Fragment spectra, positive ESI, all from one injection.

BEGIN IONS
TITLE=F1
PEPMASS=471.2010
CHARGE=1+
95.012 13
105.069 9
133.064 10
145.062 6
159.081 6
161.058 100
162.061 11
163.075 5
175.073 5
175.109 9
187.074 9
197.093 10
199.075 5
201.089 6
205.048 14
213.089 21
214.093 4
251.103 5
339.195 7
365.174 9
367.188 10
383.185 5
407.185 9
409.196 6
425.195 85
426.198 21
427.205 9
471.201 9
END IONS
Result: Tentative: Limonin (C26H30O8, [M+H]+), CC1(C)OC2CC(=O)OCC23C1CC(=O)C1(C)C3CCC2(C)C(c3ccoc3)OC(=O)C3OC321, or a close isomer. Elutes at 5.5 min.
Peak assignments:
471.201 precursor
427.205 C25H31O6+ (CO2 lost)
425.195 C25H29O6+ (CH2O2 lost)
409.196 C25H29O5+ (CH2O3 lost)
407.185 C25H27O5+ (CH2O2 + H2O lost)
383.185 C23H27O5+ (C3H4O3 lost)
367.188 C23H27O4+ (C3H4O4 lost)
365.174 C23H25O4+ (C3H6O4 lost)
339.195 C22H27O3+ (C4H4O5 lost)
213.089 C14H13O2+
205.048 C11H9O4+
201.089 C13H13O2+
197.093 C14H13O+
187.074 C12H11O2+
175.073 C11H11O2+
163.075 C10H11O2+
161.058 C10H9O2+
159.081 C11H11O+
145.062 C10H9O+
133.064 C9H9O+
105.069 C8H9+
95.012 C5H3O2+

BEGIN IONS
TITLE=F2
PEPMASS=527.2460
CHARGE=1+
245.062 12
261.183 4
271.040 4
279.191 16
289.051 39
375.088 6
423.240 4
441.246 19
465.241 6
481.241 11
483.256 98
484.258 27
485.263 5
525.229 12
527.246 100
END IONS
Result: C24H40NaO11+; most likely C24H40O11 as [M+Na]+. No structure assigned. Elutes at 4.6 min.
Peak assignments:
527.246 precursor
483.256 C23H40NaO9+ (CO2 lost)
481.241 C23H38NaO9+ (CH2O2 lost)
465.241 C23H38NaO8+ (CH2O3 lost)

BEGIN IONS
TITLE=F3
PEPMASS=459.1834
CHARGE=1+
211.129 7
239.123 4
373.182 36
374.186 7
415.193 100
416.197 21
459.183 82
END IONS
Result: C19H32NaO11+; most likely C19H32O11 as [M+Na]+. No structure assigned. Elutes at 4.8 min.
Peak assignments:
459.183 precursor
415.193 C18H32NaO9+ (CO2 lost)
211.129 C10H20NaO3+

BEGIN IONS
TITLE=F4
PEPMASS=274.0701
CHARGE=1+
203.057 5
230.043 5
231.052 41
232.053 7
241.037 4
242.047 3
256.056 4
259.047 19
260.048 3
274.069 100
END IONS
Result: C14H12NO5+; most likely C14H11NO5 as [M+H]+. No structure assigned. Elutes at 4.6 min.
Peak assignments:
274.069 precursor
256.056 C14H10NO4+ (H2O lost)
230.043 C12H8NO4+ (C2H4O lost)

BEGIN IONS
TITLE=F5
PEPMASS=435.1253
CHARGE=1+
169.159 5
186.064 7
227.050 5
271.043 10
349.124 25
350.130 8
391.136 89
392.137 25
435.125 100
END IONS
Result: C19H24NaO10+; most likely C19H24O10 as [M+Na]+. No structure assigned. Elutes at 4.5 min.
Peak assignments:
435.125 precursor
391.136 C18H24NaO8+ (CO2 lost)
349.124 C16H22NaO7+ (C3H2O3 lost)
271.043 C11H11O8+ (C8H13NaO2 lost)
227.050 C8H12NaO6+
Candidates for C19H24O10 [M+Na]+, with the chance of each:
C=CCc1ccc(OC2OC(COC(=O)CC(=O)O)C(O)C(O)C2O)c(OC)c1 0.45
not listed 0.55

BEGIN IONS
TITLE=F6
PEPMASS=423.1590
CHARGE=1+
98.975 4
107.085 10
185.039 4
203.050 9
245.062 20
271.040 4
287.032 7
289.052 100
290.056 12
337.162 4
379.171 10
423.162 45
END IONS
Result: C19H28NaO9+; most likely C19H28O9 as [M+Na]+. No structure assigned. Elutes at 4.7 min.
Peak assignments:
423.162 precursor
379.171 C18H28NaO7+ (CO2 lost)
287.032 C9H12NaO9+ (C10H16 lost)
203.050 C6H12NaO6+
185.039 C6H10NaO5+
107.085 C8H11+

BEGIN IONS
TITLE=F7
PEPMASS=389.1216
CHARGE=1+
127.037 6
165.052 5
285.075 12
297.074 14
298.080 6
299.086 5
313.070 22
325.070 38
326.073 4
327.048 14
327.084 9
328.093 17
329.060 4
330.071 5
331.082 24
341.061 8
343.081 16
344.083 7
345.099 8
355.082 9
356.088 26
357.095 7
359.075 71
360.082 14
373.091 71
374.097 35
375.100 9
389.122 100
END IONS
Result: Tentative: Artemetin (C20H20O8, [M+H]+), COc1ccc(-c2oc3cc(OC)c(OC)c(O)c3c(=O)c2OC)cc1OC, or a close isomer. Elutes at 5.1 min.
Peak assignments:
389.122 precursor
373.091 C19H17O8+ (CH4 lost)
359.075 C18H15O8+ (C2H6 lost)
343.081 C18H15O7+ (C2H6O lost)
341.061 C18H13O7+ (C2H8O lost)
327.084 C18H15O6+ (C2H6O2 lost)
327.048 C17H11O7+ (C3H10O lost)
325.070 C18H13O6+ (C2H8O2 lost)
313.070 C17H13O6+ (C3H8O2 lost)
299.086 C17H15O5+ (C3H6O3 lost)
297.074 C17H13O5+ (C3H8O3 lost)
285.075 C16H13O5+ (C4H8O3 lost)
165.052 C9H9O3+

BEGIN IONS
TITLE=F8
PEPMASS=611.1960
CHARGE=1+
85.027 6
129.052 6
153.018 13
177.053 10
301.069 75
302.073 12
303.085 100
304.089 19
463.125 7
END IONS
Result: C28H34O15, [M+H]+: Hesperidin or an isomer (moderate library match). COc1ccc(C2CC(=O)c3c(O)cc(OC4OC(COC5OC(C)C(O)C(O)C5O)C(O)C(O)C4O)cc3O2)cc1O Could also be Neohesperidin (COc1ccc(C2CC(=O)c3c(O)cc(OC4OC(CO)C(O)C(O)C4OC4OC(C)C(O)C(O)C4O)cc3O2)cc1O). Elutes at 4.7 min.
Peak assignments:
303.085 C16H15O6+
301.069 C16H13O6+
177.053 C10H9O3+
153.018 C7H5O4+
129.052 C6H9O3+
85.027 C4H5O2+

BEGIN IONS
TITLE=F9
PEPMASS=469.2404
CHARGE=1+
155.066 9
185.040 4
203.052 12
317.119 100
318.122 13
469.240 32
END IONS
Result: C22H38NaO9+; most likely C22H38O9 as [M+Na]+. No structure assigned. Elutes at 4.8 min.
Peak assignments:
469.240 precursor
185.040 C6H10NaO5+
155.066 C6H12NaO3+

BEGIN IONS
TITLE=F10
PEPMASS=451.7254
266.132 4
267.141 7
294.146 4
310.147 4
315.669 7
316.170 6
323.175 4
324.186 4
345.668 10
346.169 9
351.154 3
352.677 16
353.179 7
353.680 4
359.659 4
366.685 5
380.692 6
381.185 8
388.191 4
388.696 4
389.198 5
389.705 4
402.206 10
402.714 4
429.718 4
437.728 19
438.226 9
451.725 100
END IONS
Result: Unassigned. Elutes at 5.3 min.

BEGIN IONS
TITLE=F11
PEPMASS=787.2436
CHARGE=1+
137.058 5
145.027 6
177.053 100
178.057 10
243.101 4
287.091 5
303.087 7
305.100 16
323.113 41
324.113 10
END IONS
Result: Composition C38H43O18+; not identified further. Elutes at 4.9 min.
Peak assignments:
323.113 C16H19O7+
305.100 C16H17O6+
303.087 C9H19O11+
287.091 C16H15O5+
243.101 C15H15O3+
177.053 C10H9O3+
145.027 C9H5O2+
137.058 C8H9O2+

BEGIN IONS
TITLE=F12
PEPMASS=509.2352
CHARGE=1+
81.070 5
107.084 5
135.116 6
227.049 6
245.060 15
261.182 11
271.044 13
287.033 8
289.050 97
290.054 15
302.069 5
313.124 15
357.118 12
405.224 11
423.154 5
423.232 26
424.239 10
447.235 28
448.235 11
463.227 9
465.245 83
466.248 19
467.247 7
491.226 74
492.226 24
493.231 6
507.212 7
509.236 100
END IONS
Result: C24H38NaO10+; most likely C24H38O10 as [M+Na]+. No structure assigned. Elutes at 5.4 min.
Peak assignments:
509.236 precursor
491.226 C24H36NaO9+ (H2O lost)
465.245 C23H38NaO8+ (CO2 lost)
463.227 C23H36NaO8+ (CH2O2 lost)
447.235 C23H36NaO7+ (CH2O3 lost)
423.232 C21H36NaO7+ (C3H2O3 lost)
357.118 C16H21O9+ (C8H17NaO lost)
287.033 C9H12NaO9+
271.044 C11H11O8+
135.116 C10H15+
107.084 C8H11+
81.070 C6H9+

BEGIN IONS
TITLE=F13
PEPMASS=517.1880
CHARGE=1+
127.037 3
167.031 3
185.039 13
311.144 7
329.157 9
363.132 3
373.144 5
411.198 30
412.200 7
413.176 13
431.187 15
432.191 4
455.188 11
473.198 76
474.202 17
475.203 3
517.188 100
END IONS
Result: C21H34NaO13+; most likely C21H34O13 as [M+Na]+. No structure assigned. Elutes at 4.6 min.
Peak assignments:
517.188 precursor
473.198 C20H34NaO11+ (CO2 lost)
455.188 C20H32NaO10+ (CH2O3 lost)
411.198 C19H32NaO8+ (C2H2O5 lost)
185.039 C6H10NaO5+

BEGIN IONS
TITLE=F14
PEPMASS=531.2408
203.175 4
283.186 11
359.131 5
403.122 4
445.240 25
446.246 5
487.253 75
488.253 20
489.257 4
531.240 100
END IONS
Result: No annotation. Elutes at 4.8 min.

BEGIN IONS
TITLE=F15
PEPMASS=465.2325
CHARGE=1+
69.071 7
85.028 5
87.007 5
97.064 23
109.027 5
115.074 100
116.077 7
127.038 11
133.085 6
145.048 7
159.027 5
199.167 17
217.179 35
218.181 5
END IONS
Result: Composition C21H37O11+; not identified further. Elutes at 5.5 min.
Peak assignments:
217.179 C12H25O3+
199.167 C12H23O2+
159.027 C6H7O5+
145.048 C6H9O4+
133.085 C6H13O3+
127.038 C6H7O3+
115.074 C6H11O2+
109.027 C6H5O2+
97.064 C6H9O+
87.007 C3H3O3+
85.028 C4H5O2+
69.071 C5H9+

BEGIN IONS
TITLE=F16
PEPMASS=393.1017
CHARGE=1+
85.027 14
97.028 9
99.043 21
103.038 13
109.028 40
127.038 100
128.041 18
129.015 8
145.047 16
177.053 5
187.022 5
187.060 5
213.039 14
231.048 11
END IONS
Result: Composition C15H21O12+; not identified further. Elutes at 4.6 min.
Peak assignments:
231.048 C9H11O7+ (C6H10O5 lost)
213.039 C9H9O6+ (C6H12O6 lost)
187.060 C8H11O5+
187.022 C7H7O6+
177.053 C10H9O3+
145.047 C6H9O4+
127.038 C6H7O3+
109.028 C6H5O2+
103.038 C4H7O3+
99.043 C5H7O2+
97.028 C5H5O2+
85.027 C4H5O2+

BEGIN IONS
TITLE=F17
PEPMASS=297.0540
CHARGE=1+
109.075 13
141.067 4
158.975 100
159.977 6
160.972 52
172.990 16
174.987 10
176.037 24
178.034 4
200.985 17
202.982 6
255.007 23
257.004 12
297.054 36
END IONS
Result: [M+H]+ of imazalil (C14H14Cl2N2O); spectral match. C(C=C)OC(Cn1ccnc1)c1ccc(Cl)cc1Cl. Elutes at 4.9 min.
Peak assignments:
297.054 precursor
255.007 C11H9Cl2N2O+ (C3H6 lost)
200.985 C9H7Cl2O+ (C5H8N2 lost)
172.990 C8H7Cl2+ (C6H8N2O lost)
158.975 C7H5Cl2+ (C7H10N2O lost)
141.067 C11H9+ (C3H6Cl2N2O lost)
109.075 C6H9N2+ (C8H6Cl2O lost)

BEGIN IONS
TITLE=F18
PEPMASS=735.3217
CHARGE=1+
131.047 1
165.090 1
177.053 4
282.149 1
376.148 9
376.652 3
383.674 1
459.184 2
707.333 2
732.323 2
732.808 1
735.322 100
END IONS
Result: C37H44N8NaO7+; most likely C37H44N8O7 as [M+Na]+. No structure assigned. Class: Carboxylic acids and derivatives. This ion alone may not settle the call. Elutes at 4.8 min.
Peak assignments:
735.322 precursor
177.053 C10H9O3+
165.090 C10H13O2+

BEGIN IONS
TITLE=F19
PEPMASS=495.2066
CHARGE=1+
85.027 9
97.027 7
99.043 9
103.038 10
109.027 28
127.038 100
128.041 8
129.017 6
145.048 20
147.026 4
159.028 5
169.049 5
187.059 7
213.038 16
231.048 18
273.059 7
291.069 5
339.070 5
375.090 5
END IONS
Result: C21H35O13+; most likely C21H34O13 as [M+H]+. No structure assigned. Elutes at 4.6 min.
Peak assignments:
291.069 C11H15O9+
273.059 C11H13O8+
231.048 C9H11O7+
213.038 C9H9O6+
187.059 C8H11O5+
169.049 C8H9O4+
159.028 C6H7O5+
147.026 C5H7O5+
145.048 C6H9O4+
129.017 C5H5O4+
127.038 C6H7O3+
109.027 C6H5O2+
103.038 C4H7O3+
99.043 C5H7O2+
97.027 C5H5O2+
85.027 C4H5O2+

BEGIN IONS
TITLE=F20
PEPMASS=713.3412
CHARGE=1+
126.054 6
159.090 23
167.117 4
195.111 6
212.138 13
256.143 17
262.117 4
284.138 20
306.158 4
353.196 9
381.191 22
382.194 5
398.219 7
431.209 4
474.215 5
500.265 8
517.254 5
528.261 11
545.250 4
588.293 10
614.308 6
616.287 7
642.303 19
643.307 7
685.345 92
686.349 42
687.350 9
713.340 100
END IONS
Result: C37H45N8O7+; most likely C37H44N8O7 as [M+H]+. No structure assigned. Class: Carboxylic acids and derivatives. Elutes at 4.8 min.
Peak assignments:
713.340 precursor
685.345 C36H45N8O6+ (CO lost)
642.303 C34H40N7O6+ (C3H5NO lost)
616.287 C32H38N7O6+ (C5H7NO lost)
614.308 C33H40N7O5+ (C4H5NO2 lost)
306.158 C19H20N3O+
284.138 C16H18N3O2+
262.117 C13H16N3O3+
256.143 C15H18N3O+
212.138 C10H18N3O2+
195.111 C10H15N2O2+
167.117 C9H15N2O+
159.090 C10H11N2+
126.054 C6H8NO2+
Candidates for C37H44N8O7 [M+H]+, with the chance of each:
CC1NC(=O)CNC(=O)CNC(=O)C(Cc2ccccc2)NC(=O)C(Cc2c[nH]c3ccccc23)NC(=O)C2CCCN2C(=O)C2CCCN2C1=O (in silico) 0.21
not listed 0.79

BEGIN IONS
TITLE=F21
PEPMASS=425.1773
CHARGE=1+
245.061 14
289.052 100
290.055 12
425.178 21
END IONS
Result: C19H30NaO9+; most likely C19H30O9 as [M+Na]+. No structure assigned. Elutes at 4.8 min.
Candidates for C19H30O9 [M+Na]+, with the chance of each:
C=CC(C)(CCC=C(C)C)OC1OC(COC(=O)CC(=O)O)C(O)C(O)C1O 0.30
CC(C)=CCCC(C)=CCOC1OC(COC(=O)CC(=O)O)C(O)C(O)C1O 0.26
not listed 0.44

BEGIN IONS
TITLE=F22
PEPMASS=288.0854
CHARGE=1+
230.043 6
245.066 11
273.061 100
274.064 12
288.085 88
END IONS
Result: C15H14NO5+; most likely C15H13NO5 as [M+H]+. No structure assigned. Elutes at 5.2 min.
Peak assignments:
288.085 precursor
230.043 C12H8NO4+ (C3H6O lost)

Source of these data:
Source given for the study: food metagenome
MS platform: maXis
Preparation in this study: Standard ethanol extraction of food; C18 reversed-phase UHPLC, Bruker maXis Impact QTOF, positive polarity LC-MS/MS.
Sample metadata: material: Orange_peel; extract: ethanol; method: C18 UHPLC, positive mode, maXis Impact
Title: GFOP - Food - plate26 fruit/veg mixed
